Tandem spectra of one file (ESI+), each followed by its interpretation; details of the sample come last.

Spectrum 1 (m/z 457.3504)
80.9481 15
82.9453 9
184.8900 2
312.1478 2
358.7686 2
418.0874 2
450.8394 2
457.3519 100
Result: No confident match or formula. Observed at 328 s.

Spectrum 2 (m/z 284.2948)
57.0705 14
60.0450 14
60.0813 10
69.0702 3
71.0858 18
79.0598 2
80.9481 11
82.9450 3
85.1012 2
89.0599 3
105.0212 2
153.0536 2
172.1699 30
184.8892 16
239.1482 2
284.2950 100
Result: The ion is C18H38NO+. Observed at 326 s.
Peaks: 57.0705: C4H9+; 60.0450: C2H6NO+; 60.0813: C3H10N+; 69.0702: C5H9+; 71.0858: C5H11+; 85.1012: C6H13+ loss of C12H25NO; 172.1699: C10H22NO+ loss of C8H16; 284.2950: C18H38NO+ precursor
Structure candidates for C18H37NO [M+H]+, most likely first: N-(6-methylheptyl)decanamide, CCCCCCCCCC(=O)NCCCCCC(C)C 7%; 8-methyl-N-octylnonanamide, CCCCCCCCNC(=O)CCCCCCC(C)C 6%; N-octyldecanamide, CCCCCCCCCC(=O)NCCCCCCCC 3%; not listed 84%

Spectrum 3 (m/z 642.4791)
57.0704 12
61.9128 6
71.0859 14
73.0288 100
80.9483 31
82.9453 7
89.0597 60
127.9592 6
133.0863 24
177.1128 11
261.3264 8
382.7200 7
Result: C32H68NO11+; most likely C32H64O11 as [M+NH4]+. No structure assigned. Observed at 326 s.
Peaks: 57.0704: C4H9+; 71.0859: C5H11+; 73.0288: C3H5O2+; 89.0597: C4H9O2+; 133.0863: C6H13O3+; 177.1128: C8H17O4+
Structure candidates for C32H64O11 [M+NH4]+, most likely first: CCCCCCCCCCCCCOCCOCCOCCOCCOCCOCCOCCOCCOCCOC=O (in silico) 5%; CCCCCCCCCCCCCC(=O)OCCOCCOCCOCCOCCOCCOCCOCCOCCO 4%; CCCCCCCCCCCCOCCOCCOCCOCCOCCOCCOCCOCCOCCOC(C)=O 4%; not listed 87%

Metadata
Source given for the study: environmental samples
Instrument: Q Exactive
Preparation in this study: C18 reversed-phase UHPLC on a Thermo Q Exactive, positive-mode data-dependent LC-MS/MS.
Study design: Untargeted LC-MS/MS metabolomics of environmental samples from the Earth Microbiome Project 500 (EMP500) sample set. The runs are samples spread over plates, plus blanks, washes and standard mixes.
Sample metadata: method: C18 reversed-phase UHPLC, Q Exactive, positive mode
Project: EMP 500 Metabolomics
